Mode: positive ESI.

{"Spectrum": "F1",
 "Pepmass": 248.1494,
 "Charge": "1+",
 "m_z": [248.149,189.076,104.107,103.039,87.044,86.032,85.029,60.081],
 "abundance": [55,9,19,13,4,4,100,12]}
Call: The ion is C11H22NO5+. Retention time: 0.3 min.
Peak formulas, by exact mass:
- m/z 60.081 C3H10N+
- m/z 85.029 C4H5O2+
- m/z 87.044 C4H7O2+
- m/z 103.039 C4H7O3+
- m/z 104.107 C5H14NO+
- m/z 189.076 C8H13O5+ (loss of C3H9N)
- m/z 248.149 precursor

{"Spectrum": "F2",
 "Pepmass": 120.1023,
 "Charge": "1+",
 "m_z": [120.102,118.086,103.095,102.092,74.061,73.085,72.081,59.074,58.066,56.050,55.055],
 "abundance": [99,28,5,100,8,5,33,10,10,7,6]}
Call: The ion is C5H14NO2+. Retention time: 0.3 min.
Peak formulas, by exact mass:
- m/z 55.055 C4H7+ (loss of CH7NO2)
- m/z 56.050 C3H6N+ (loss of C2H8O2)
- m/z 58.066 C3H8N+ (loss of C2H6O2)
- m/z 72.081 C4H10N+ (loss of CH4O2)
- m/z 74.061 C3H8NO+ (loss of C2H6O)
- m/z 102.092 C5H12NO+ (loss of H2O)
- m/z 120.102 precursor

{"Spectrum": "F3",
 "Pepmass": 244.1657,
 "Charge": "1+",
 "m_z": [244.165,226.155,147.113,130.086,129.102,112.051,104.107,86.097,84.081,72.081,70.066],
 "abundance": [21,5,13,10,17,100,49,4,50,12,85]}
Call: The ion is C11H22N3O3+. Retention time: 0.4 min.
Peak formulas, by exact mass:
- m/z 70.066 C4H8N+
- m/z 72.081 C4H10N+
- m/z 84.081 C5H10N+
- m/z 86.097 C5H12N+
- m/z 104.107 C5H14NO+
- m/z 112.051 C4H6N3O+
- m/z 129.102 C6H13N2O+
- m/z 130.086 C6H12NO2+
- m/z 147.113 C6H15N2O2+ (loss of C5H7NO)
- m/z 226.155 C11H20N3O2+ (loss of H2O)
- m/z 244.165 precursor

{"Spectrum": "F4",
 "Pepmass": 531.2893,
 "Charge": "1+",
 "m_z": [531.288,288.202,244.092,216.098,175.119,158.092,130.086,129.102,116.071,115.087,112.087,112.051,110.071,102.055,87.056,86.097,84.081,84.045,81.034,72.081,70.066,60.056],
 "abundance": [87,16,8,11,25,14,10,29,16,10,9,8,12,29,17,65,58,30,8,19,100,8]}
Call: Ion C21H39N8O8+, likely [M+H]+ of C21H38N8O8; structure open. Retention time: 0.5 min.
Peak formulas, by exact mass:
- m/z 70.066 C4H8N+
- m/z 72.081 C4H10N+
- m/z 81.034 C5H5O+
- m/z 84.045 C4H6NO+
- m/z 84.081 C5H10N+
- m/z 86.097 C5H12N+
- m/z 87.056 C3H7N2O+
- m/z 102.055 C4H8NO2+
- m/z 110.071 C5H8N3+
- m/z 112.051 C4H6N3O+
- m/z 112.087 C5H10N3+
- m/z 115.087 C5H11N2O+
- m/z 116.071 C5H10NO2+
- m/z 129.102 C6H13N2O+
- m/z 130.086 C6H12NO2+
- m/z 158.092 C6H12N3O2+
- m/z 175.119 C6H15N4O2+
- m/z 216.098 C8H14N3O4+
- m/z 531.288 precursor
Possible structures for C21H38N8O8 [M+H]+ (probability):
- CC(C)CC(NC(=O)C(CCC(=O)O)NC(=O)C(N)CC(N)=O)C(=O)NC(CCCNC(=N)N)C(=O)O (in silico): 0.15
- CCC(C)C(NC(=O)C(CCC(=O)O)NC(=O)C(N)CC(N)=O)C(=O)NC(CCCNC(=N)N)C(=O)O (in silico): 0.05
- other: 0.80

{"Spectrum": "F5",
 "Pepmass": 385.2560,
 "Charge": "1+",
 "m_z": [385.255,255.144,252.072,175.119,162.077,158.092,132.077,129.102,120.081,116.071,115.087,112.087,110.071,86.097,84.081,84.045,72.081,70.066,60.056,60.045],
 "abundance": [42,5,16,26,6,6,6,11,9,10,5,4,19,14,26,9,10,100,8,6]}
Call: C17H32N6O4, [M+H]+: C1CC(C(=O)NC(CCCN=C(N)N)C(=O)O)N(C(=O)C(N)C(C)CC)C1 or an isomer (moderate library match). Retention time: 0.5 min.
Peak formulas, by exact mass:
- m/z 70.066 C4H8N+
- m/z 72.081 C4H10N+
- m/z 84.045 C4H6NO+
- m/z 84.081 C5H10N+
- m/z 86.097 C5H12N+
- m/z 110.071 C5H8N3+
- m/z 112.087 C5H10N3+
- m/z 115.087 C5H11N2O+
- m/z 116.071 C5H10NO2+
- m/z 158.092 C6H12N3O2+
- m/z 175.119 C6H15N4O2+
- m/z 385.255 precursor

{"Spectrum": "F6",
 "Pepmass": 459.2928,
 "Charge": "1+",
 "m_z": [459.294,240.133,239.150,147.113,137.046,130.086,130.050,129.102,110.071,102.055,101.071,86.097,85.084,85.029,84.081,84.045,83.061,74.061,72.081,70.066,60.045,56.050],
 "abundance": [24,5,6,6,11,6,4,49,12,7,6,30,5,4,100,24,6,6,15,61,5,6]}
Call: Ion C20H39N6O6+, likely [M+H]+ of C20H38N6O6; structure open. Retention time: 0.6 min.
Peak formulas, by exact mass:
- m/z 56.050 C3H6N+
- m/z 60.045 C2H6NO+
- m/z 70.066 C4H8N+
- m/z 72.081 C4H10N+
- m/z 74.061 C3H8NO+
- m/z 83.061 C4H7N2+
- m/z 84.045 C4H6NO+
- m/z 84.081 C5H10N+
- m/z 85.029 C4H5O2+
- m/z 86.097 C5H12N+
- m/z 101.071 C4H9N2O+
- m/z 102.055 C4H8NO2+
- m/z 110.071 C5H8N3+
- m/z 129.102 C6H13N2O+
- m/z 130.050 C5H8NO3+
- m/z 130.086 C6H12NO2+
- m/z 147.113 C6H15N2O2+
- m/z 459.294 precursor
Possible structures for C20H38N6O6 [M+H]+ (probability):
- CC(C)CC(NC(=O)C(CCC(N)=O)NC(=O)C(N)CCCCN)C(=O)NC(C)C(=O)O (in silico): 0.11
- CCC(C)C(NC(=O)C(CCC(N)=O)NC(=O)C(N)CCCCN)C(=O)NC(C)C(=O)O (in silico): 0.04
- other: 0.85

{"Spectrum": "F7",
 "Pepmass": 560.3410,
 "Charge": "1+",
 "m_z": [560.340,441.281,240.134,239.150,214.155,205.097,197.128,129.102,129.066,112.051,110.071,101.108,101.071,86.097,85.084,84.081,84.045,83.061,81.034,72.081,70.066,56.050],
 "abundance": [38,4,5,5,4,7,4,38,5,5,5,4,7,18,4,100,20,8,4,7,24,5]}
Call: Ion C24H46N7O8+, likely [M+H]+ of C24H45N7O8; structure open. Retention time: 0.6 min.
Peak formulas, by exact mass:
- m/z 56.050 C3H6N+
- m/z 70.066 C4H8N+
- m/z 72.081 C4H10N+
- m/z 81.034 C5H5O+
- m/z 83.061 C4H7N2+
- m/z 84.045 C4H6NO+
- m/z 84.081 C5H10N+
- m/z 86.097 C5H12N+
- m/z 101.071 C4H9N2O+
- m/z 101.108 C5H13N2+
- m/z 110.071 C5H8N3+
- m/z 112.051 C4H6N3O+
- m/z 129.066 C5H9N2O2+
- m/z 129.102 C6H13N2O+
- m/z 197.128 C10H17N2O2+
- m/z 205.097 C11H13N2O2+
- m/z 214.155 C10H20N3O2+
- m/z 441.281 C20H37N6O5+
- m/z 560.340 precursor
Possible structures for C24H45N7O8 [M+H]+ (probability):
- CC(C)CC(NC(=O)C(CCC(N)=O)NC(=O)C(N)CCCCN)C(=O)NC(C)C(=O)NC(C(=O)O)C(C)O (in silico): 0.12
- other: 0.88

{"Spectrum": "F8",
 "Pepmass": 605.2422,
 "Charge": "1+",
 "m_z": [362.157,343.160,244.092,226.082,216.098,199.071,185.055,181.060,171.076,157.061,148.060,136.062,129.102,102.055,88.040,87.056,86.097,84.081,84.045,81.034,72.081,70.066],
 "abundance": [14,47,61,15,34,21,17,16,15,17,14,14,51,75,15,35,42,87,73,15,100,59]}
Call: Ion C23H37N6O13+, likely [M+H]+ of C23H36N6O13; structure open. Retention time: 0.6 min.
Peak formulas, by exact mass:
- m/z 70.066 C4H8N+
- m/z 72.081 C4H10N+
- m/z 81.034 C5H5O+
- m/z 84.045 C4H6NO+
- m/z 84.081 C5H10N+
- m/z 86.097 C5H12N+
- m/z 87.056 C3H7N2O+
- m/z 88.040 C3H6NO2+
- m/z 102.055 C4H8NO2+
- m/z 129.102 C6H13N2O+
- m/z 136.062 C5H6N5+
- m/z 148.060 C5H10NO4+
- m/z 157.061 C6H9N2O3+
- m/z 171.076 C7H11N2O3+
- m/z 185.055 C7H9N2O4+
- m/z 199.071 C8H11N2O4+
- m/z 216.098 C8H14N3O4+
- m/z 226.082 C9H12N3O4+
- m/z 244.092 C9H14N3O5+
- m/z 362.157 C14H24N3O8+
Possible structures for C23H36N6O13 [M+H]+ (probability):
- CC(C)C(NC(=O)C(CCC(=O)O)NC(=O)C(N)CC(N)=O)C(=O)NC(CC(=O)O)C(=O)NC(CCC(=O)O)C(=O)O (in silico): 0.17
- CC(C)C(NC(=O)C(CCC(=O)O)NC(=O)C(N)CC(N)=O)C(=O)NC(CCC(=O)O)C(=O)NC(CC(=O)O)C(=O)O (in silico): 0.04
- other: 0.79

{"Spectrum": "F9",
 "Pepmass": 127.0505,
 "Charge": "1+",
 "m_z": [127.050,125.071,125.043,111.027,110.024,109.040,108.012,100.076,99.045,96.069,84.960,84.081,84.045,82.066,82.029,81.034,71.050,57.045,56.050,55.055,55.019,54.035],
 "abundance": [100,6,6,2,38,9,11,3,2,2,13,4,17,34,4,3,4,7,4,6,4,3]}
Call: Ion C5H7N2O2+, likely [M+H]+ of C5H6N2O2; structure open. Retention time: 0.6 min.
Peak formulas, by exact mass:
- m/z 54.035 C3H4N+ (loss of C2H3NO2)
- m/z 55.019 C3H3O+ (loss of C2H4N2O)
- m/z 55.055 C4H7+ (loss of CN2O2)
- m/z 56.050 C3H6N+ (loss of C2HNO2)
- m/z 57.045 C2H5N2+ (loss of C3H2O2)
- m/z 71.050 C4H7O+ (loss of CN2O)
- m/z 82.029 C4H4NO+ (loss of CH3NO)
- m/z 84.045 C4H6NO+ (loss of HNCO)
- m/z 109.040 C5H5N2O+ (loss of H2O)
- m/z 110.024 C5H4NO2+ (loss of NH3)
- m/z 127.050 precursor
Possible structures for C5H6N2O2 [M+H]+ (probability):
- Thymine, Cc1cnc(O)nc1O: 0.42
- 6-methyl-1H-pyrimidine-2,4-dione, Cc1cc(=O)[nH]c(=O)[nH]1: 0.06
- other: 0.52

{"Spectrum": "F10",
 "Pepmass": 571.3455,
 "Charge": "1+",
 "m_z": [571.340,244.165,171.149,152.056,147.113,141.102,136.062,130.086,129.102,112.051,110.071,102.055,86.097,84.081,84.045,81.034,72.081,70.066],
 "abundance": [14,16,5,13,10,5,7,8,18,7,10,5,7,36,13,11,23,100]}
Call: The ion is C26H47N6O8+. Retention time: 0.7 min.
Peak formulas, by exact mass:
- m/z 70.066 C4H8N+
- m/z 72.081 C4H10N+
- m/z 81.034 C5H5O+
- m/z 84.045 C4H6NO+
- m/z 84.081 C5H10N+
- m/z 86.097 C5H12N+
- m/z 102.055 C4H8NO2+
- m/z 110.071 C5H8N3+
- m/z 112.051 C4H6N3O+
- m/z 129.102 C6H13N2O+
- m/z 130.086 C6H12NO2+
- m/z 141.102 C7H13N2O+
- m/z 147.113 C6H15N2O2+
- m/z 171.149 C9H19N2O+
- m/z 571.340 precursor

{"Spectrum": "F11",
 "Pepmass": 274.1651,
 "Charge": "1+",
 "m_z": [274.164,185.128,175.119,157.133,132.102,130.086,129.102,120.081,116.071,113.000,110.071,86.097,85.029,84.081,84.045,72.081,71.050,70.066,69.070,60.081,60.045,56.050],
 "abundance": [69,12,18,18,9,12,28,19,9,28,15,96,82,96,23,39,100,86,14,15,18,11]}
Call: Level 3: CAR 6:1;O | C13H23NO5 | [M+H]+. Retention time: 0.9 min.
Peak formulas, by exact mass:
- m/z 56.050 C3H6N+
- m/z 60.045 C2H6NO+
- m/z 60.081 C3H10N+
- m/z 69.070 C5H9+
- m/z 70.066 C4H8N+
- m/z 71.050 C4H7O+
- m/z 72.081 C4H10N+
- m/z 84.045 C4H6NO+
- m/z 84.081 C5H10N+
- m/z 85.029 C4H5O2+
- m/z 86.097 C5H12N+
- m/z 116.071 C5H10NO2+
- m/z 120.081 C8H10N+
- m/z 130.086 C6H12NO2+
- m/z 132.102 C6H14NO2+
- m/z 274.164 precursor

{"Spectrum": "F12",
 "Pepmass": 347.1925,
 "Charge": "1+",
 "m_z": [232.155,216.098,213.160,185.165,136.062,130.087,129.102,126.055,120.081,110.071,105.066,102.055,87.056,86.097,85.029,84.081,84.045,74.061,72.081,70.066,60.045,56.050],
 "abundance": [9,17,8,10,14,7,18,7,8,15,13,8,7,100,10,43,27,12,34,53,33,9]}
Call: Ion C14H27N4O6+, likely [M+H]+ of C14H26N4O6; structure open. Retention time: 1.0 min.
Peak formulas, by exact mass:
- m/z 56.050 C3H6N+
- m/z 60.045 C2H6NO+
- m/z 70.066 C4H8N+
- m/z 72.081 C4H10N+
- m/z 74.061 C3H8NO+
- m/z 84.045 C4H6NO+
- m/z 84.081 C5H10N+
- m/z 85.029 C4H5O2+
- m/z 86.097 C5H12N+
- m/z 87.056 C3H7N2O+
- m/z 102.055 C4H8NO2+
- m/z 105.066 C3H9N2O2+
- m/z 110.071 C5H8N3+
- m/z 120.081 C8H10N+
- m/z 126.055 C6H8NO2+
- m/z 129.102 C6H13N2O+
- m/z 130.087 C6H12NO2+
- m/z 185.165 C10H21N2O+
- m/z 213.160 C11H21N2O2+
- m/z 216.098 C8H14N3O4+
- m/z 232.155 C11H22NO4+

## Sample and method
Species: Mus musculus
Acquired on: Q Exactive Plus
Sample metadata: intestine segment position: A; treatment: carnitine; health: acute Chagas disease (T. cruzi infected); time: 10 days of treatment; material: large intestine tissue
Title: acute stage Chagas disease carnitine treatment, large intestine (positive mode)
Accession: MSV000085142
